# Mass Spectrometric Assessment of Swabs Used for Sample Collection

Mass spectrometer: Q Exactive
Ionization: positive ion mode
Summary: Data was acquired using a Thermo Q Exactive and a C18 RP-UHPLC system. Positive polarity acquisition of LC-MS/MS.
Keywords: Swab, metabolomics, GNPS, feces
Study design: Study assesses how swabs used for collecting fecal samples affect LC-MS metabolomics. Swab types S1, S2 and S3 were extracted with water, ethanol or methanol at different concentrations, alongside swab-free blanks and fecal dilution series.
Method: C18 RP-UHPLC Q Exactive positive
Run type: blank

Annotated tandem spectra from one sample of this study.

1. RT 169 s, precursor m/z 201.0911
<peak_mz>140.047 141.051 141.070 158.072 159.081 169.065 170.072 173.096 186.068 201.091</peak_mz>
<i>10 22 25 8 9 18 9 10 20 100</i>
<ann>"" "" "C11H9+ (C2H4O2 lost)" "C11H10O+•" "C11H11O+ (C2H2O lost)" "C12H9O+ (CH4O lost)" "C12H10O+•" "C12H13O+ (CO lost)" "C12H10O2+•" "C13H13O2+ precursor"</ann>
Composition C13H13O2+; not identified further. Confidence 0.99.

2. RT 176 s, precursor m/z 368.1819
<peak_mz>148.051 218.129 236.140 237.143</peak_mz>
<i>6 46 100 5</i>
<ann>"C7H6N3O+" "C12H16N3O+ (C5H10O5 lost)" "C12H18N3O2+ (C5H8O4 lost)" ""</ann>
Ion C17H26N3O6+, likely [M+H]+ of C17H25N3O6; structure open. Confidence 0.93.
Candidates for C17H25N3O6 [M+H]+, with the chance of each: CCCCCC(O)c1cnc2ccn(C3OC(CO)C(O)C3O)c(=O)n12 (in silico) 0.15; other 0.85

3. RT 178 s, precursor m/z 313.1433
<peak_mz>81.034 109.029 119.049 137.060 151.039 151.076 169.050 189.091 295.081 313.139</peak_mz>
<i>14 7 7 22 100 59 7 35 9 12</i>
<ann>"C5H5O+" "C6H5O2+" "C8H7O+ (C11H14O3 lost)" "C8H9O2+ (C11H12O2 lost)" "C8H7O3+ (C11H14O lost)" "C9H11O2+ (C10H10O2 lost)" "C8H9O4+ (C11H12 lost)" "C12H13O2+ (C7H8O2 lost)" "" ""</ann>
Composition C19H21O4+; not identified further. Confidence 1.00.

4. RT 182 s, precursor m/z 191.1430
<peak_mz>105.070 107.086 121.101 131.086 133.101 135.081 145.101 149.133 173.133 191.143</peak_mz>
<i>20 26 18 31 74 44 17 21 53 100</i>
<ann>"C8H9+ (C5H10O lost)" "C8H11+ (C5H8O lost)" "" "C10H11+ (C3H8O lost)" "C10H13+ (C3H6O lost)" "C9H11O+ (C4H8 lost)" "C11H13+ (C2H6O lost)" "C11H17+ (C2H2O lost)" "C13H17+ (H2O lost)" "C13H19O+ precursor"</ann>
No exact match. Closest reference: Dihydrojasmonic Acid, CCCCCC1C(=O)CCC1CC(=O)O ([M+H-2H2O]+ 177.1274), shifted by +14.0157 (+CH2). That gives C13H19O+. Likely change: one more CH2 (methylated form or homolog). The formula is firmer than the structure.

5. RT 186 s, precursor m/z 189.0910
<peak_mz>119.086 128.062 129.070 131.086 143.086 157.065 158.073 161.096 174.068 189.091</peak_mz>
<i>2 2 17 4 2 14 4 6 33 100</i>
<ann>"C9H11+ (C3H2O2 lost)" "" "C10H9+ (C2H4O2 lost)" "C10H11+ (C2H2O2 lost)" "C11H11+ (CH2O2 lost)" "C11H9O+ (CH4O lost)" "C11H10O+•" "C11H13O+ (CO lost)" "C11H10O2+•" "C12H13O2+ precursor"</ann>
Composition C12H13O2+; not identified further. Confidence 1.00.

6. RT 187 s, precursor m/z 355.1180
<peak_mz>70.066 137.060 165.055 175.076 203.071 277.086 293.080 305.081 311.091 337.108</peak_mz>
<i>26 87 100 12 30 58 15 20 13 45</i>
<ann>"" "C8H9O2+" "C9H9O3+ (C11H10O3 lost)" "C11H11O2+ (C9H8O4 lost)" "C12H11O3+ (C8H8O3 lost)" "C18H13O3+ (C2H6O3 lost)" "" "C19H13O4+ (CH6O2 lost)" "C18H15O5+ (C2H4O lost)" "C20H17O5+ (H2O lost)"</ann>
Formula only (level 4): ion C20H19O6+; adduct uncertain.

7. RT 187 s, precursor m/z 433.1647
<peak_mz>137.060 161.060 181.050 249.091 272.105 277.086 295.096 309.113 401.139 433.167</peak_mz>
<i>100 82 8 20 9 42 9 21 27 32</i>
<ann>"C8H9O2+" "C10H9O2+" "C9H9O4+" "C17H13O2+ (C9H12O4 lost)" "" "C18H13O3+ (C8H12O3 lost)" "C18H15O4+ (C8H10O2 lost)" "C19H17O4+ (C7H8O2 lost)" "C25H21O5+ (CH4O lost)" "C26H25O6+ precursor"</ann>
Composition C26H25O6+; not identified further. Confidence 0.97.

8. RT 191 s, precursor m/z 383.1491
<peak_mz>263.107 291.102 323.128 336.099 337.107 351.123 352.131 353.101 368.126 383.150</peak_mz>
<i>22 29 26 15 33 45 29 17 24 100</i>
<ann>"C18H15O2+ (C4H8O4 lost)" "C19H15O3+ (C3H8O3 lost)" "C20H19O4+ (C2H4O2 lost)" "C20H16O5+•" "C20H17O5+ (C2H6O lost)" "C21H19O5+ (CH4O lost)" "C21H20O5+•" "C20H17O6+ (C2H6 lost)" "C21H20O6+•" "C22H23O6+ precursor"</ann>
Level 4: C22H23O6+.

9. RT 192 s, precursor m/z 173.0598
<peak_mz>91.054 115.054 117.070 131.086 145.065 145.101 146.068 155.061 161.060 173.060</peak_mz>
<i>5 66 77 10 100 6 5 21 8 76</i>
<ann>"C7H7+ (C4H2O2 lost)" "C9H7+ (C2H2O2 lost)" "C9H9+ (C2O2 lost)" "" "C10H9O+ (CO lost)" "" "" "" "" "C11H9O2+ precursor"</ann>
Composition C11H9O2+; not identified further. Confidence 1.00.

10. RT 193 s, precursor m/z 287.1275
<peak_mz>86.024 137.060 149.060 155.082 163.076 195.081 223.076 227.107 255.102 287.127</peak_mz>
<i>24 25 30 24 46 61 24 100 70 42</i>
<ann>"" "C8H9O2+ (C9H10O2 lost)" "C9H9O2+ (C8H10O2 lost)" "" "C10H11O2+ (C7H8O2 lost)" "C14H11O+ (C3H8O3 lost)" "C15H11O2+ (C2H8O2 lost)" "C15H15O2+ (C2H4O2 lost)" "C16H15O3+ (CH4O lost)" "C17H19O4+ precursor"</ann>
Composition C17H19O4+; not identified further. Likely class: Stilbenes. Confidence 1.00.

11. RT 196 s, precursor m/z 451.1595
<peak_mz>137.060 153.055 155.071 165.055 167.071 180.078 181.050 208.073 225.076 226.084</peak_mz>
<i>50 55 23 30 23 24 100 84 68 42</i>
<ann>"C8H9O2+" "C8H9O3+" "C8H11O3+" "C9H9O3+" "C9H11O3+" "C10H12O3+•" "C9H9O4+" "C11H12O4+•" "C11H13O5+" "C11H14O5+•"</ann>
Composition C22H27O10+; not identified further. Likely class: Organooxygen compounds. Confidence 0.99.

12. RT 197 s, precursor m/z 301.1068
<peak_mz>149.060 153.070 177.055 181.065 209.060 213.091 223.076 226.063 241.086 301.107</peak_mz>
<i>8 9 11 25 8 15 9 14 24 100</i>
<ann>"C9H9O2+ (C8H8O3 lost)" "C12H9+ (C5H8O5 lost)" "C10H9O3+ (C7H8O2 lost)" "C13H9O+ (C4H8O4 lost)" "C14H9O2+ (C3H8O3 lost)" "C14H13O2+ (C3H4O3 lost)" "C15H11O2+ (C2H6O3 lost)" "C14H10O3+•" "C15H13O3+ (C2H4O2 lost)" "C17H17O5+ precursor"</ann>
C17H17O5+ fits the precursor and fragments; [M+H]+ of C17H16O5. Structure not assigned.

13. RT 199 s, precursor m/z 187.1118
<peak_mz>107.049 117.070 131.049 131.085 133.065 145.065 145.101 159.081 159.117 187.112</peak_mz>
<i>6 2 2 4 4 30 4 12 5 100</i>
<ann>"C7H7O+ (C6H8 lost)" "C9H9+ (C4H6O lost)" "C9H7O+ (C4H8 lost)" "C10H11+ (C3H4O lost)" "C9H9O+ (C4H6 lost)" "C10H9O+ (C3H6 lost)" "C11H13+ (C2H2O lost)" "C11H11O+ (C2H4 lost)" "C12H15+ (CO lost)" "C13H15O+ precursor"</ann>
Composition C13H15O+; not identified further. Confidence 0.99.

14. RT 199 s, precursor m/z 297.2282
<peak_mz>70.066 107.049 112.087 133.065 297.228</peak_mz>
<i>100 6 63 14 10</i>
<ann>"C4H8N+" "C7H7O+ (C8H22N4O lost)" "C5H10N3+ (C10H19NO2 lost)" "C9H9O+ (C6H20N4O lost)" "C15H29N4O2+ precursor"</ann>
Best formula C15H28N4O2 as [M+H]+; not identified further.

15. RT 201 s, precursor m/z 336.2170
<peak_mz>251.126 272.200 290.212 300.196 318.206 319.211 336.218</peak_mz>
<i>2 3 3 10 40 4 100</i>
<ann>"" "C18H26NO+ (CH2O2 + H2O lost)" "C18H28NO2+ (CH2O2 lost)" "C19H26NO2+ (2 H2O lost)" "C19H28NO3+ (H2O lost)" "" "C19H30NO4+ precursor"</ann>
Ion C19H30NO4+, likely [M+H]+ of C19H29NO4; structure open. Confidence 0.87.
Candidates for C19H29NO4 [M+H]+, with the chance of each: Cinnabaramide A, CCCCCCC1C(=O)NC2(C(O)C3C=CCCC3)C(=O)OC12C 0.28; other 0.72

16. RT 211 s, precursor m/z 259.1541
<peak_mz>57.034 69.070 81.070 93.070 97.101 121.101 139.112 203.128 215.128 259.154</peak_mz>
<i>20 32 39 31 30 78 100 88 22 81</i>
<ann>"C3H5O+" "C5H9+ (C8H14O5 lost)" "C6H9+ (C7H14O5 lost)" "C7H9+ (C6H14O5 lost)" "C7H13+ (C6H10O5 lost)" "" "C9H15O+ (C4H8O4 lost)" "C10H19O4+ (C3H4O lost)" "C11H19O4+ (C2H4O lost)" "C13H23O5+ precursor"</ann>
Ion formula probably C13H23O5+. Confidence 0.88.
Candidates for C13H22O5 [M+H]+, with the chance of each: 10-(oxiran-2-ylmethoxy)-10-oxodecanoic acid, O=C(O)CCCCCCCCC(=O)OCC1CO1 0.25; other 0.75

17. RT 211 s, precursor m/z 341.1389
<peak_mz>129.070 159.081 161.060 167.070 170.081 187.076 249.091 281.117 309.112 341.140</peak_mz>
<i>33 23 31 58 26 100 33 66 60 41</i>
<ann>"C10H9+" "C11H11O+ (C9H10O4 lost)" "C10H9O2+ (C10H12O3 lost)" "C9H11O3+ (C11H10O2 lost)" "" "C12H11O2+ (C8H10O3 lost)" "C17H13O2+ (C3H8O3 lost)" "C18H17O3+ (C2H4O2 lost)" "C19H17O4+ (CH4O lost)" "C20H21O5+ precursor"</ann>
Composition C20H21O5+; not identified further. Confidence 1.00.

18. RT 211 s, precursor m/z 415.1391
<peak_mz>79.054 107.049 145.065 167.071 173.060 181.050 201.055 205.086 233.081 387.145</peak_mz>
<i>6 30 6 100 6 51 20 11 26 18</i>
<ann>"C6H7+" "C7H7O+" "C10H9O+" "C9H11O3+" "C11H9O2+" "C9H9O4+" "C12H9O3+" "C12H13O3+" "C13H13O4+ (C9H10O4 lost)" "C21H23O7+ (CO lost)"</ann>
Composition C22H23O8+; not identified further. Confidence 0.99.
Candidates, with the chance of each: COc1cc(C=C(C=O)C(C=O)=Cc2cc(OC)c(O)c(OC)c2)cc(OC)c1O as [M+H]+ 0.19; C=C(C(=O)c1cc(OC)c(O)c(OC)c1)C(CO)C(=O)c1cc(OC)c(O)c(OC)c1 as [M+H-H2O]+ 0.07; COc1cc(C2OC(=O)C3C(c4cc(OC)c(O)c(OC)c4)OCC23)cc(OC)c1O as [M+H-H2O]+ (in silico) 0.04; other 0.70

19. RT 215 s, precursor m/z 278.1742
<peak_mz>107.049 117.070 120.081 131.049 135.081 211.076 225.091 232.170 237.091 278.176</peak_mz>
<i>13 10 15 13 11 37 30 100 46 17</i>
<ann>"C7H7O+ (C9H17NO2 lost)" "C9H9+ (C7H15NO3 lost)" "C8H10N+ (C8H14O3 lost)" "C9H7O+ (C7H17NO2 lost)" "C9H11O+ (C7H13NO2 lost)" "" "" "C15H22NO+ (CH2O2 lost)" "" "C16H24NO3+ precursor"</ann>
Ion C16H24NO3+, likely [M+H]+ of C16H23NO3; structure open. Confidence 0.96.

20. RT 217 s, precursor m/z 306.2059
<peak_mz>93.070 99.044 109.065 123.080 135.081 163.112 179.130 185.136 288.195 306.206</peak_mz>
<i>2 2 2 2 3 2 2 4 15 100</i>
<ann>"C7H9+" "C5H7O2+" "C7H9O+ (C11H19NO2 lost)" "C8H11O+ (C10H17NO2 lost)" "C9H11O+ (C9H17NO2 lost)" "C11H15O+ (C7H13NO2 lost)" "C11H17NO+•" "" "C18H26NO2+ (H2O lost)" "C18H28NO3+ precursor"</ann>
Composition C18H28NO3+; not identified further. Confidence 0.98.

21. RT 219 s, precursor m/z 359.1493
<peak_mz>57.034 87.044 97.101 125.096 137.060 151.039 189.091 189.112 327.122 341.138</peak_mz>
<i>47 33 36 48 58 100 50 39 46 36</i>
<ann>"C3H5O+" "C4H7O2+" "C7H13+" "" "C8H9O2+" "C8H7O3+" "C12H13O2+ (C8H10O4 lost)" "C9H17O4+ (C11H6O2 lost)" "C19H19O5+ (CH4O lost)" "C20H21O5+ (H2O lost)"</ann>
Composition C20H23O6+; not identified further. Confidence 0.98.
Candidates, with the chance of each: COc1cc(C(O)C(CO)Oc2ccc(C=CCO)cc2OC)ccc1O as [M+H-H2O]+ 0.21; COc1cc(C(=O)C(C)C(C)C(=O)c2ccc(O)c(OC)c2)ccc1O as [M+H]+ 0.09; other 0.70

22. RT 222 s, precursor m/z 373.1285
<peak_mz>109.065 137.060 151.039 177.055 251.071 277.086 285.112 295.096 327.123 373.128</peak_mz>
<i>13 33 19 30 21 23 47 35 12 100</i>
<ann>"C7H9O+" "C8H9O2+" "C8H7O3+" "C10H9O3+ (C10H12O4 lost)" "C16H11O3+ (C4H10O4 lost)" "C18H13O3+ (C2H8O4 lost)" "C17H17O4+ (C3H4O3 lost)" "C18H15O4+ (C2H6O3 lost)" "C19H19O5+ (CH2O2 lost)" "C20H21O7+ precursor"</ann>
Composition C20H21O7+; not identified further. Confidence 0.99.

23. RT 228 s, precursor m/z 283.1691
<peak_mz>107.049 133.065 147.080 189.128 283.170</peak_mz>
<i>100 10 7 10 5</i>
<ann>"C7H7O+ (C12H16O lost)" "C9H9O+ (C10H14O lost)" "C10H11O+ (C9H12O lost)" "C13H17O+ (C6H6O lost)" "C19H23O2+ precursor"</ann>
Composition C19H23O2+; not identified further. Confidence 1.00.

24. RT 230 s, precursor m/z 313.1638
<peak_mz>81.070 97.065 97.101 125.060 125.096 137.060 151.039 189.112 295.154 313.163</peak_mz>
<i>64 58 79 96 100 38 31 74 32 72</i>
<ann>"C6H9+" "C6H9O+" "C7H13+" "C7H9O2+ (C9H16O4 lost)" "" "C8H9O2+ (C8H16O4 lost)" "C8H7O3+ (C8H18O3 lost)" "C9H17O4+ (C7H8O2 lost)" "C16H23O5+ (H2O lost)" "C16H25O6+ precursor"</ann>
The ion is best explained as C16H25O6+.

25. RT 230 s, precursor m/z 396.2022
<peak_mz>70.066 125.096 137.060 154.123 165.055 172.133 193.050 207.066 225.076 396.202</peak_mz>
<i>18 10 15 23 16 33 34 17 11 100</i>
<ann>"C4H8N+" "" "C8H9O2+" "C9H16NO+" "C9H9O3+" "C9H18NO2+" "C10H9O4+" "C11H11O4+ (C9H19NO3 lost)" "C11H13O5+ (C9H17NO2 lost)" "C20H30NO7+ precursor"</ann>
Best formula C20H29NO7 as [M+H]+; not identified further.

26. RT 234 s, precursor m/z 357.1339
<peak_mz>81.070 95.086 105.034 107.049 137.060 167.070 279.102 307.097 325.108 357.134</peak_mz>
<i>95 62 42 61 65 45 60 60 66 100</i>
<ann>"C6H9+" "C7H11+" "C7H5O+" "C7H7O+" "C8H9O2+" "C9H11O3+ (C11H10O3 lost)" "C18H15O3+ (C2H6O3 lost)" "C19H15O4+ (CH6O2 lost)" "C19H17O5+ (CH4O lost)" "C20H21O6+ precursor"</ann>
Level 4: C20H21O6+.

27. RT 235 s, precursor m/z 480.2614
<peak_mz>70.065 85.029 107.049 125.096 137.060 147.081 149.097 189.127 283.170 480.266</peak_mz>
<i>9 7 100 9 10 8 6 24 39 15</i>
<ann>"" "C4H5O2+" "C7H7O+" "" "C8H9O2+" "C10H11O+" "C10H13O+" "C13H17O+" "C19H23O2+ (C6H15NO6 lost)" ""</ann>
Composition C25H38NO8+; not identified further. Likely class: Diarylheptanoids. Confidence 1.00.

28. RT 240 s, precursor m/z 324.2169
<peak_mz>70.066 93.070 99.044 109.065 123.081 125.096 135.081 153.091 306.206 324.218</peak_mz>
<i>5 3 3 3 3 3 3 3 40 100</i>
<ann>"C4H8N+" "C7H9+" "C5H7O2+" "C7H9O+" "C8H11O+" "" "C9H11O+ (C9H19NO3 lost)" "C9H13O2+ (C9H17NO2 lost)" "C18H28NO3+ (H2O lost)" "C18H30NO4+ precursor"</ann>
Composition C18H30NO4+; not identified further. Confidence 0.97.

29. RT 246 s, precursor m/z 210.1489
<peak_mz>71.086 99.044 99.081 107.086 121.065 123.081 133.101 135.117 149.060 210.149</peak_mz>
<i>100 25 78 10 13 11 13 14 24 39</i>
<ann>"C5H11+ (C7H9NO2 lost)" "C5H7O2+ (C7H13N lost)" "C6H11O+ (C6H9NO lost)" "C8H11+ (C4H9NO2 lost)" "C8H9O+ (C4H11NO lost)" "C8H11O+ (C4H9NO lost)" "C10H13+ (C2H7NO2 lost)" "C10H15+ (C2H5NO2 lost)" "" "C12H20NO2+ precursor"</ann>
Composition C12H20NO2+; not identified further. Confidence 0.94.

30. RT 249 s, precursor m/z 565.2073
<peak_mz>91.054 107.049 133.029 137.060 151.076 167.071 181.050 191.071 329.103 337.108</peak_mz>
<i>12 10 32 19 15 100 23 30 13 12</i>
<ann>"C7H7+" "C7H7O+" "C8H5O2+" "C8H9O2+" "C9H11O2+" "C9H11O3+" "C9H9O4+" "C11H11O3+" "C18H17O6+" "C20H17O5+"</ann>
Composition C31H33O10+; not identified further. Confidence 0.93.
